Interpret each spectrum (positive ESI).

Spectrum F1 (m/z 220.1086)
ion 102.092: 0.02 / ion 133.077: 0.05 <C8H9N2+ (loss of C3H5NO2)> / ion 174.103: 0.03 / ion 192.114: 0.03 / ion 202.098: 1.00 <C11H12N3O+ (loss of H2O)> /
ion 220.108: 0.50 <precursor>
Interpretation: C11H14N3O2+; most likely C11H13N3O2 as [M+H]+. No structure assigned. Retention 86 s.

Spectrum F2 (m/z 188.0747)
ion 99.027: 0.02 / ion 139.045: 0.03 / ion 140.053: 0.11 <C7H10NS+ (loss of CH4O2)> / ion 152.053: 0.04 <C8H10NS+ (loss of 2 H2O)> / ion 170.064: 1.00 <C8H12NOS+ (loss of H2O)> /
ion 188.074: 0.12 <precursor>
Interpretation: C8H14NO2S+; most likely C8H13NO2S as [M+H]+. No structure assigned. Class: Azoles. Retention 91 s.

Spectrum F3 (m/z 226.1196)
ion 86.097: 0.06 <C5H12N+ (loss of C5H4N2O3)> / ion 98.097: 0.06 <C6H12N+ (loss of C4H4N2O3)> / ion 99.056: 0.05 <C4H7N2O+ (loss of C6H9NO2)> / ion 125.035: 0.06 <C5H5N2O2+ (loss of C5H11NO)> / ion 127.124: 0.34 <C7H15N2+ (loss of C3HNO3)> /
ion 139.051: 0.03 / ion 145.053: 0.02 / ion 155.118: 1.00 <C8H15N2O+ (loss of C2HNO2)> / ion 181.098: 0.03 / ion 181.134: 0.02 /
ion 183.113: 0.48 <C9H15N2O2+ (loss of HNCO)> / ion 209.093: 0.13 <C10H13N2O3+ (loss of NH3)>
Interpretation: C10H16N3O3+; most likely C10H15N3O3 as [M+H]+. No structure assigned. Retention 76 s.

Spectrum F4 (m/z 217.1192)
ion 84.082: 0.04 <C5H10N+ (loss of C4H7NO4)> / ion 86.097: 0.90 <C5H12N+ (loss of C4H5NO4)> / ion 88.040: 0.04 <C3H6NO2+ (loss of C6H11NO2)> / ion 98.097: 0.07 <C6H12N+ (loss of C3H5NO4)> / ion 100.040: 0.32 <C4H6NO2+ (loss of C5H11NO2)> /
ion 104.035: 0.04 <C3H6NO3+ (loss of C6H11NO)> / ion 110.097: 0.05 <C7H12N+ (loss of C2H5NO4)> / ion 114.092: 0.05 <C6H12NO+ (loss of C3H5NO3)> / ion 115.051: 0.04 <C4H7N2O2+ (loss of C5H10O2)> / ion 118.066: 0.13 <C8H8N+ (loss of CH9NO4)> /
ion 126.092: 0.08 <C7H12NO+ (loss of C2H5NO3)> / ion 128.108: 0.11 <C7H14NO+ (loss of C2H3NO3)> / ion 130.066: 0.08 / ion 141.030: 0.05 / ion 143.118: 0.04 <C7H15N2O+ (loss of C2H2O3)> /
ion 144.102: 0.08 <C7H14NO2+ (loss of C2H3NO2)> / ion 153.103: 0.23 <C8H13N2O+ (loss of CH2O2 + H2O)> / ion 154.087: 0.04 / ion 157.077: 0.14 / ion 158.061: 0.12 /
ion 169.061: 0.10 <C7H9N2O3+ (loss of C2H8O)> / ion 171.113: 1.00 <C8H15N2O2+ (loss of CH2O2)> / ion 172.098: 0.41 <C8H14NO3+ (loss of CH3NO)> / ion 175.087: 0.23 / ion 181.098: 0.06 <C9H13N2O2+ (loss of 2 H2O)> /
ion 190.050: 0.04 / ion 199.071: 0.19 / ion 199.108: 0.53 <C9H15N2O3+ (loss of H2O)>
Interpretation: C9H17N2O4+; most likely C9H16N2O4 as [M+H]+. No structure assigned. Class: Carboxylic acids and derivatives. Retention 91 s.

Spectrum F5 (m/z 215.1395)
ion 85.040: 0.03 / ion 86.097: 0.27 <C5H12N+ (loss of C5H7NO3)> / ion 101.072: 0.04 / ion 113.071: 0.07 <C5H9N2O+ (loss of C5H10O2)> / ion 113.108: 0.04 /
ion 114.092: 0.06 <C6H12NO+ (loss of C4H7NO2)> / ion 126.128: 0.06 <C8H16N+ (loss of C2H3NO3)> / ion 141.067: 0.02 / ion 141.103: 0.51 <C7H13N2O+ (loss of C3H6O2)> / ion 141.139: 0.21 <C8H17N2+ (loss of C2H2O3)> /
ion 142.123: 0.02 / ion 143.118: 0.03 / ion 151.087: 0.05 <C8H11N2O+ (loss of C2H8O2)> / ion 152.107: 0.03 / ion 153.103: 0.04 /
ion 169.134: 1.00 <C9H17N2O+ (loss of CH2O2)> / ion 171.113: 0.02 / ion 187.144: 0.08 <C9H19N2O2+ (loss of CO)> / ion 197.129: 0.42 <C10H17N2O2+ (loss of H2O)> / ion 215.139: 0.27 <precursor>
Interpretation: C10H19N2O3+; most likely C10H18N2O3 as [M+H]+. No structure assigned. Retention 77 s.
Chance of each structure for C10H18N2O3 [M+H]+: 23% CC(C)CC1NC(=O)C(C(C)O)NC1=O | 10% 3-butan-2-yl-6-(1-hydroxyethyl)piperazine-2,5-dione, CCC(C)C1NC(=O)C(C(C)O)NC1=O (in silico) | 3% CC(C)CC1NC(C(C)C(=O)O)NC1=O | 64% something else

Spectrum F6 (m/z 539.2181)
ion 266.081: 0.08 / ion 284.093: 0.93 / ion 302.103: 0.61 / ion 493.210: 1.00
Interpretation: No confident match or formula. Retention 83 s.

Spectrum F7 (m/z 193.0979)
ion 103.055: 0.04 / ion 120.081: 0.51 <C8H10N+ (loss of C2H3NO2)> / ion 130.066: 0.09 <C9H8N+ (loss of CH5NO2)> / ion 131.050: 0.03 / ion 147.092: 1.00 <C9H11N2+ (loss of CH2O2)> /
ion 165.103: 0.02 / ion 175.087: 0.03 / ion 175.123: 0.03 / ion 193.098: 0.53 <precursor>
Interpretation: C10H13N2O2+; most likely C10H12N2O2 as [M+H]+. No structure assigned. Class: Carboxylic acids and derivatives. Retention 89 s.
Chance of each structure for C10H12N2O2 [M+H]+: 41% 2-(aminomethylideneamino)-3-phenylpropanoic acid, NC=NC(Cc1ccccc1)C(=O)O | 59% something else

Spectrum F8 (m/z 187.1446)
ion 84.082: 0.02 / ion 85.077: 0.04 / ion 86.061: 0.65 <C4H8NO+ (loss of C5H11NO)> / ion 86.097: 0.03 / ion 87.093: 1.00 <C4H11N2+ (loss of C5H8O2)> /
ion 99.056: 0.03 / ion 100.077: 0.07 <C5H10NO+ (loss of C4H9NO)> / ion 101.061: 0.26 <C5H9O2+ (loss of C4H10N2)> / ion 102.038: 0.04 / ion 102.092: 0.04 <C5H12NO+ (loss of C4H7NO)> /
ion 108.069: 0.04 / ion 113.108: 0.06 <C6H13N2+ (loss of C3H6O2)> / ion 114.092: 0.08 <C6H12NO+ (loss of C3H7NO)> / ion 115.076: 0.03 / ion 124.076: 0.03 /
ion 127.051: 0.03 / ion 128.108: 0.03 / ion 131.119: 0.05 <C6H15N2O+ (loss of C3H4O)> / ion 138.092: 0.05 <C8H12NO+ (loss of CH7NO)> / ion 141.103: 0.05 <C7H13N2O+ (loss of C2H6O)> /
ion 142.087: 0.03 / ion 145.061: 0.03 / ion 152.072: 0.02 / ion 155.064: 0.03 / ion 155.119: 0.15 <C8H15N2O+ (loss of CH4O)> /
ion 169.096: 0.03 / ion 187.145: 0.72 <precursor>
Interpretation: C9H19N2O2+; most likely C9H18N2O2 as [M+H]+. No structure assigned. Retention 84 s.

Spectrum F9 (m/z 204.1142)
ion 130.066: 0.04 <C9H8N+ indolylmethyl (quinolinium)> / ion 132.081: 0.16 <C9H10N+ (piece *Cc1c[nH]c2ccccc12)> / ion 144.081: 0.33 <C10H10N+ (loss of CH4N2O)> / ion 145.077: 0.21 <C9H9N2+ (loss of C2H5NO)> / ion 159.092: 1.00 <C10H11N2+ tryptophan immonium> /
ion 162.128: 0.11 / ion 170.061: 0.08 / ion 187.087: 0.57 <C11H11N2O+ (loss of NH3)> / ion 204.115: 0.06 <precursor>
Interpretation: [M+H]+, C11H13N3O, NC(=O)C(N)Cc1c[nH]c2ccccc12, tryptophanamide [level 2]. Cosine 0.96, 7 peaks. Retention 89 s.

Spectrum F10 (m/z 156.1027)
ion 80.050: 0.03 / ion 91.055: 0.03 / ion 93.071: 0.05 <C7H9+ (loss of CH5NO2)> / ion 95.086: 0.07 <C7H11+ (loss of CH3NO2)> / ion 96.045: 0.06 <C5H6NO+ (loss of C3H8O)> /
ion 100.077: 0.03 / ion 108.082: 0.04 / ion 110.097: 0.06 <C7H12N+ (loss of CH2O2)> / ion 120.081: 0.07 <C8H10N+ (loss of 2 H2O)> / ion 121.089: 0.16 <C8H11N+•> /
ion 124.076: 0.06 <C7H10NO+ (loss of CH4O)> / ion 138.092: 1.00 <C8H12NO+ (loss of H2O)> / ion 156.103: 0.40 <precursor>
Interpretation: C8H14NO2+; most likely C8H13NO2 as [M+H]+. No structure assigned. Retention 92 s.

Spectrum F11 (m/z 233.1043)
ion 81.046: 0.04 <C4H5N2+ (loss of C7H8N2O2)> / ion 108.056: 0.69 <C5H6N3+ (loss of C6H7NO2)> / ion 136.051: 0.08 <C6H6N3O+ (loss of C5H7NO)> / ion 154.062: 0.09 <C6H8N3O2+ (loss of C5H5N)> / ion 177.114: 0.06 /
ion 188.082: 0.04 <C10H10N3O+ (loss of CH3NO)> / ion 205.109: 0.40 <C10H13N4O+ (loss of CO)> / ion 215.094: 0.07 <C11H11N4O+ (loss of H2O)> / ion 233.104: 1.00 <precursor>
Interpretation: C11H13N4O2+; most likely C11H12N4O2 as [M+H]+. No structure assigned. Class: Carboxylic acids and derivatives. Retention 76 s.
Chance of each structure for C11H12N4O2 [M+H]+: 21% O=C1C(=Cc2cnc[nH]2)N=C(O)C2CCCN12 (in silico) | 79% something else

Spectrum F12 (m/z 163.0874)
ion 81.034: 1.00 <C5H5O+ (loss of C4H6N2)> / ion 94.030: 0.06 <C5H4NO+ (loss of C4H7N)> / ion 104.050: 0.03 / ion 118.066: 0.03 / ion 131.061: 0.07 <C8H7N2+ (loss of CH4O)> /
ion 145.077: 0.68 <C9H9N2+ (loss of H2O)> / ion 146.061: 0.51 <C9H8NO+ (loss of NH3)> / ion 163.087: 0.39 <precursor>
Interpretation: Ion formula C9H11N2O+; adduct and structure open. Retention 90 s.

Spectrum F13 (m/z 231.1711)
ion 84.082: 1.00 <C5H10N+ (loss of C6H13NO3)> / ion 85.066: 0.05 <C5H9O+ (loss of C6H14N2O2)> / ion 86.097: 0.15 <C5H12N+ (loss of C6H11NO3)> / ion 129.103: 0.04 <C6H13N2O+ (loss of C5H10O2)> / ion 130.087: 0.23 <C6H12NO2+ (loss of C5H11NO)> /
ion 142.107: 0.02 / ion 147.113: 0.13 <C6H15N2O2+ (loss of C5H8O)> / ion 168.139: 0.57 <C10H18NO+ (loss of CH5NO2)> / ion 181.098: 0.02 / ion 185.166: 0.06 <C10H21N2O+ (loss of CH2O2)> /
ion 203.118: 0.03 / ion 214.117: 0.08 / ion 231.171: 0.32 <precursor>
Interpretation: C11H23N2O3+; most likely C11H22N2O3 as [M+H]+. No structure assigned. Class: Carboxylic acids and derivatives. Retention 79 s.
Chance of each structure for C11H22N2O3 [M+H]+: 12% 6-amino-2-(3-methylbutanoylamino)hexanoic acid, CC(C)CC(=O)NC(CCCCN)C(=O)O | 12% Lys-C5:0, CCCCC(=O)NC(CCCCN)C(=O)O (in silico) | 3% 2-amino-6-(pentanoylamino)hexanoic acid, CCCCC(=O)NCCCCC(N)C(=O)O (in silico) | 73% something else

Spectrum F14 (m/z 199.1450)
ion 85.077: 0.01 / ion 86.097: 0.01 / ion 97.040: 0.01 / ion 99.092: 0.09 <C5H11N2+ (loss of C5H8O2)> / ion 101.060: 0.02 /
ion 114.056: 0.04 <C5H8NO2+ (loss of C5H11N)> / ion 125.035: 0.03 / ion 125.071: 0.03 <C6H9N2O+ (loss of C4H10O)> / ion 128.071: 0.13 <C6H10NO2+ (loss of C4H9N)> / ion 139.123: 0.43 <C8H15N2+ (loss of C2H4O2)> /
ion 153.103: 0.07 <C8H13N2O+ (loss of C2H6O)> / ion 163.087: 0.01 / ion 167.118: 0.13 <C9H15N2O+ (loss of CH4O)> / ion 181.098: 0.06 / ion 199.145: 1.00 <precursor>
Interpretation: Ion formula C10H19N2O2+; adduct and structure open. Retention 86 s.

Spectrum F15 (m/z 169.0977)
ion 84.082: 0.01 <C5H10N+ (loss of C3H3NO2)> / ion 85.041: 0.05 <C3H5N2O+ (loss of C5H8O)> / ion 85.077: 0.08 <C4H9N2+ (loss of C4H4O2)> / ion 86.061: 0.01 <C4H8NO+ (loss of C4H5NO)> / ion 86.097: 0.06 <C5H12N+ (loss of C3HNO2)> /
ion 96.082: 0.03 <C6H10N+ (loss of C2H3NO2)> / ion 98.061: 0.13 <C5H8NO+ (loss of C3H5NO)> / ion 109.066: 0.02 <C7H9O+ (loss of CH4N2O)> / ion 109.077: 0.01 <C6H9N2+ (loss of C2H4O2)> / ion 111.101: 0.01 /
ion 112.085: 0.02 / ion 113.035: 0.06 <C4H5N2O2+ (loss of C4H8)> / ion 113.108: 0.03 <C6H13N2+ (loss of C2O2)> / ion 123.092: 0.01 <C7H11N2+ (loss of CH2O2)> / ion 124.076: 0.03 <C7H10NO+ (loss of CH3NO)> /
ion 125.072: 0.02 <C6H9N2O+ (loss of C2H4O)> / ion 133.077: 0.05 <C8H9N2+ (loss of 2 H2O)> / ion 137.108: 0.06 / ion 138.079: 0.01 / ion 139.087: 0.02 <C7H11N2O+ (loss of CH2O)> /
ion 141.066: 0.01 <C6H9N2O2+ (loss of C2H4)> / ion 141.103: 0.07 <C7H13N2O+ (loss of CO)> / ion 141.139: 0.03 / ion 151.087: 0.10 <C8H11N2O+ (loss of H2O)> / ion 151.122: 0.01 /
ion 152.054: 0.02 / ion 152.071: 0.02 <C8H10NO2+ (loss of NH3)> / ion 169.098: 1.00 <precursor>
Interpretation: Ion formula C8H13N2O2+; adduct and structure open. Retention 80 s.

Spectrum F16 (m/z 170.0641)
ion 82.066: 0.01 <C5H8N+ (loss of C3H4OS)> / ion 83.050: 0.03 <C5H7O+ (loss of C3H5NS)> / ion 85.077: 0.01 / ion 86.007: 0.04 <C3H4NS+ (loss of C5H8O)> / ion 87.027: 0.01 <C4H7S+ (loss of C4H5NO)> /
ion 96.082: 0.01 <C6H10N+ (loss of C2H2OS)> / ion 98.061: 0.01 <C5H8NO+ (loss of C3H4S)> / ion 99.027: 0.11 <C5H7S+ (loss of C3H5NO)> / ion 99.064: 0.02 / ion 106.066: 0.03 <C7H8N+ (loss of CH4OS)> /
ion 107.074: 0.07 <C7H9N+•> / ion 110.061: 0.02 <C6H8NO+ (loss of C2H4S)> / ion 114.056: 0.01 / ion 124.022: 0.02 <C6H6NS+ (loss of C2H6O)> / ion 124.076: 0.02 <C7H10NO+ (loss of CH2S)> /
ion 125.060: 0.16 / ion 128.017: 0.04 <C5H6NOS+ (loss of C3H6)> / ion 128.071: 0.02 / ion 139.046: 0.18 <C7H9NS+•> / ion 140.053: 0.19 <C7H10NS+ (loss of CH2O)> /
ion 142.106: 0.01 / ion 152.017: 0.08 / ion 152.053: 0.18 <C8H10NS+ (loss of H2O)> / ion 152.071: 0.03 / ion 152.091: 0.01 /
ion 153.056: 0.06 / ion 153.066: 0.02 / ion 170.064: 1.00 <precursor>
Interpretation: Ion formula C8H12NOS+; adduct and structure open. Retention 91 s.

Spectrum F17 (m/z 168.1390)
ion 93.071: 0.04 <C7H9+ (loss of C3H9NO)> / ion 94.066: 0.01 / ion 98.097: 0.01 <C6H12N+ (loss of C4H6O)> / ion 107.086: 0.07 <C8H11+ (loss of C2H7NO)> / ion 108.082: 0.01 /
ion 109.066: 0.02 <C7H9O+ (loss of C3H9N)> / ion 109.102: 0.06 <C8H13+ (loss of C2H5NO)> / ion 110.097: 0.16 <C7H12N+ (loss of C3H6O)> / ion 111.081: 0.24 <C7H11O+ (loss of C3H7N)> / ion 112.076: 0.01 <C6H10NO+ (loss of C4H8)> /
ion 122.097: 0.01 / ion 123.081: 0.04 <C8H11O+ (loss of C2H7N)> / ion 123.117: 0.01 / ion 133.102: 0.02 <C10H13+ (loss of H2O + NH3)> / ion 139.087: 0.01 /
ion 140.091: 0.05 / ion 150.128: 0.08 <C10H16N+ (loss of H2O)> / ion 151.051: 0.01 / ion 151.112: 0.08 <C10H15O+ (loss of NH3)> / ion 168.139: 1.00 <precursor>
Interpretation: Ion formula C10H18NO+; adduct and structure open. May be an in-source fragment. May be an in-source fragment of F13. Retention 77 s.

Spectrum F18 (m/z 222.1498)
ion 160.113: 0.02 / ion 162.128: 0.47 <C11H16N+ (loss of C2H4O2)> / ion 164.108: 0.37 <C10H14NO+ (loss of C3H6O)> / ion 204.139: 1.00 <C13H18NO+ (loss of H2O)> / ion 222.150: 0.19 <precursor>
Interpretation: Ion formula C13H20NO2+; adduct and structure open. Retention 88 s.

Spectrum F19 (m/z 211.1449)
ion 85.041: 0.07 <C3H5N2O+ (loss of C8H14O)> / ion 86.097: 0.38 <C5H12N+ (loss of C6H7NO2)> / ion 96.082: 0.03 <C6H10N+ (loss of C5H9NO2)> / ion 98.061: 0.10 <C5H8NO+ (loss of C6H11NO)> / ion 113.035: 0.03 <C4H5N2O2+ (loss of C7H14)> /
ion 113.108: 0.08 <C6H13N2+ (loss of C5H6O2)> / ion 114.092: 0.04 <C6H12NO+ (loss of C5H7NO)> / ion 121.077: 0.02 / ion 125.072: 0.01 / ion 127.087: 0.01 /
ion 133.077: 0.01 / ion 138.128: 0.06 <C9H16N+ (loss of C2H3NO2)> / ion 141.103: 0.28 <C7H13N2O+ (loss of C4H6O)> / ion 147.092: 0.02 <C9H11N2+ (loss of C2H8O2)> / ion 149.071: 0.02 <C8H9N2O+ (loss of C3H10O)> /
ion 151.087: 0.02 <C8H11N2O+ (loss of C3H8O)> / ion 151.123: 0.01 / ion 152.131: 0.01 / ion 154.074: 0.01 / ion 155.155: 0.04 <C9H19N2+ (loss of C2O2)> /
ion 165.103: 0.02 <C9H13N2O+ (loss of C2H6O)> / ion 169.098: 0.07 <C8H13N2O2+ (loss of C3H6)> / ion 175.087: 0.02 / ion 183.150: 0.13 <C10H19N2O+ (loss of CO)> / ion 193.098: 0.03 /
ion 193.134: 0.02 <C11H17N2O+ (loss of H2O)> / ion 194.118: 0.01 / ion 211.145: 1.00 <precursor>
Interpretation: Ion formula C11H19N2O2+; adduct and structure open. Retention 88 s.

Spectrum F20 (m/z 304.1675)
ion 82.066: 0.05 <C5H8N+> / ion 84.082: 1.00 <C5H10N+> / ion 96.082: 0.03 / ion 98.097: 0.29 <C6H12N+> / ion 113.108: 0.05 <C6H13N2+ (loss of C10H9NO3)> /
ion 114.092: 0.05 <C6H12NO+ (loss of C10H10N2O2)> / ion 118.066: 0.07 <C8H8N+ (loss of C8H14N2O3)> / ion 128.071: 0.16 <C6H10NO2+ (loss of C10H12N2O)> / ion 130.066: 0.06 <C9H8N+ (loss of C7H14N2O3)> / ion 130.087: 0.35 <C6H12NO2+ (loss of C10H10N2O)> /
ion 141.103: 0.09 <C7H13N2O+ (loss of C9H9NO2)> / ion 142.087: 0.41 <C7H12NO2+ (loss of C9H10N2O)> / ion 157.077: 0.06 <C10H9N2+ (loss of C6H13NO3)> / ion 158.061: 0.06 <C10H8NO+ (loss of C6H14N2O2)> / ion 159.093: 0.07 <C10H11N2+ (loss of C6H11NO3)> /
ion 159.113: 0.15 <C7H15N2O2+ (loss of C9H7NO)> / ion 169.098: 0.07 <C8H13N2O2+ (loss of C8H9NO)> / ion 175.087: 0.10 <C10H11N2O+ (loss of C6H11NO2)> / ion 184.113: 0.04 / ion 213.138: 0.04 /
ion 241.134: 0.28 <C15H17N2O+ (loss of CH5NO2)> / ion 286.156: 0.38 <C16H20N3O2+ (loss of H2O)> / ion 287.141: 0.04 <C16H19N2O3+ (loss of NH3)> / ion 304.167: 0.55 <precursor>
Interpretation: C16H22N3O3+; most likely C16H21N3O3 as [M+H]+. No structure assigned. Class: Carboxylic acids and derivatives. Retention 82 s.
Chance of each structure for C16H21N3O3 [M+H]+: 16% NC(CCCCNCC(=O)c1c[nH]c2ccccc12)C(=O)O (in silico) | 84% something else

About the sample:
Organisms in the study include: Epicoccum, Bacillus
MS platform: Q Exactive
Preparation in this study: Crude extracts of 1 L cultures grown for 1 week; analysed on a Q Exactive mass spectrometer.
This injection: time: 1 week; material: crude extract of culture
Dataset: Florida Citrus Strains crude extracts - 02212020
